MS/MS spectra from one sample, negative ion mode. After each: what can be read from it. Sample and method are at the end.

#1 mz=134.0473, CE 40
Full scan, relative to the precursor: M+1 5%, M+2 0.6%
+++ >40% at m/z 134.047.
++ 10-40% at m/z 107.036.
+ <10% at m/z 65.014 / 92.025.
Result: C5H5N5, seen as [M-H]-; assigned to Adenine, Nc1nc[nH]c2ncnc1-2. (p = 0.95). It comes off at 1.7 min.
Chance of each structure for C5H5N5 [M-H]-: Adenine, Nc1nc[nH]c2ncnc1-2 (95%) | not listed (5%)
Peaks: 134.047 = precursor | 107.036 = C4H3N4- | 92.025 = C4H2N3-

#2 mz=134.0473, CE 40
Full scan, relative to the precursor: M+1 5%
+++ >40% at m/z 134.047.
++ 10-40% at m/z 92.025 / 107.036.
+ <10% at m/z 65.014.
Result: C5H5N5, seen as [M-H]-; assigned to Adenine, Nc1nc[nH]c2ncnc1-2. (p = 0.95). It comes off at 2.0 min.
Chance of each structure for C5H5N5 [M-H]-: Adenine, Nc1nc[nH]c2ncnc1-2 (95%) | not listed (5%)
Peaks: 134.047 = precursor | 107.036 = C4H3N4- | 92.025 = C4H2N3- | 65.014 = C3HN2-

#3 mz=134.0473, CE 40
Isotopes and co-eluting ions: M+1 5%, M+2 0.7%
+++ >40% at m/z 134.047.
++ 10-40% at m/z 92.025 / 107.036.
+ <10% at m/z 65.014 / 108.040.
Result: C5H5N5, seen as [M-H]-; assigned to Adenine, Nc1nc[nH]c2ncnc1-2. (p = 0.95). It comes off at 1.8 min.
Chance of each structure for C5H5N5 [M-H]-: Adenine, Nc1nc[nH]c2ncnc1-2 (95%) | not listed (5%)
Peaks: 134.047 = precursor | 107.036 = C4H3N4- | 92.025 = C4H2N3-

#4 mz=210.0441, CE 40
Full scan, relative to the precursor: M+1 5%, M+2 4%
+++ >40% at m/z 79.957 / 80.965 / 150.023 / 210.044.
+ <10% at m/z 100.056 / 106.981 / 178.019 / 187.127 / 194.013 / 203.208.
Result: Ion formula C6H12NO5S-; adduct and structure open. Likely class: Carboxylic acids and derivatives. (p = 1.00). It comes off at 1.6 min.
Peaks: 210.044 = precursor | 178.019 = C5H8NO4S- | 150.023 = C4H8NO3S- | 80.965 = HO3S-

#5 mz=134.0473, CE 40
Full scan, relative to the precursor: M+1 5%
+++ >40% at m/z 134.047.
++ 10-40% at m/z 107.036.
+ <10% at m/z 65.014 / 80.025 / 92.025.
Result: C5H5N5, seen as [M-H]-; assigned to Adenine, Nc1nc[nH]c2ncnc1-2. (p = 0.95). It comes off at 1.7 min.
Chance of each structure for C5H5N5 [M-H]-: Adenine, Nc1nc[nH]c2ncnc1-2 (95%) | not listed (5%)
Peaks: 134.047 = precursor | 107.036 = C4H3N4- | 92.025 = C4H2N3-

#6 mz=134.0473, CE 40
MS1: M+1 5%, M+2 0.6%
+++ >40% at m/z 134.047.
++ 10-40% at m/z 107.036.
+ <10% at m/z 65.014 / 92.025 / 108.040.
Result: C5H5N5, seen as [M-H]-; assigned to Adenine, Nc1nc[nH]c2ncnc1-2. (p = 0.95). It comes off at 1.8 min.
Chance of each structure for C5H5N5 [M-H]-: Adenine, Nc1nc[nH]c2ncnc1-2 (95%) | not listed (5%)
Peaks: 134.047 = precursor | 107.036 = C4H3N4- | 92.025 = C4H2N3-

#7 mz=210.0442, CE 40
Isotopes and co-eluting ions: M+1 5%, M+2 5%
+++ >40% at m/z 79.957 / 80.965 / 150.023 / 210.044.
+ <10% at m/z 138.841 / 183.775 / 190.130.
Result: Ion formula C6H12NO5S-; adduct and structure open. Likely class: Carboxylic acids and derivatives. (p = 1.00). It comes off at 1.7 min.
Peaks: 210.044 = precursor | 150.023 = C4H8NO3S- | 80.965 = HO3S-

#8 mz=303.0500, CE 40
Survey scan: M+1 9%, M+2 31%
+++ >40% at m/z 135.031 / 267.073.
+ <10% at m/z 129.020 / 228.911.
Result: Ion formula C10H12ClN4O5-; adduct and structure open. (p = 0.92). It comes off at 1.8 min.
Chance of each structure for C10H12N4O5 [M+Cl]-: Allopurinol riboside, OCC1OC(n2ncc3c(O)ncnc32)C(O)C1O (30%) | Inosine, O=c1nc[nH]c2c1ncn2C1OC(CO)C(O)C1O (9%) | O=c1ncn(C2OC(CO)C(O)C2O)c2nc[nH]c12 (6%) | O=c1[nH]cnc2ncn(C3OC(CO)C(O)C3O)c12 (4%) | not listed (51%)
Peaks: 267.073 = C10H11N4O5- | 135.031 = C5H3N4O-

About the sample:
Source: Homo sapiens
Instrument: Thermo Q Exactive HF-X Orbitrap
Sample: material: monocytes (cultured cells); method: reversed phase C18, negative mode; treatment: beta-glucan plus physiologic carbon sources; chromatography: Reversed phase; ACQUITY UPLC BEH C18 (100 x 2.1mm,1.7um); sample source: Cultured cells
Title: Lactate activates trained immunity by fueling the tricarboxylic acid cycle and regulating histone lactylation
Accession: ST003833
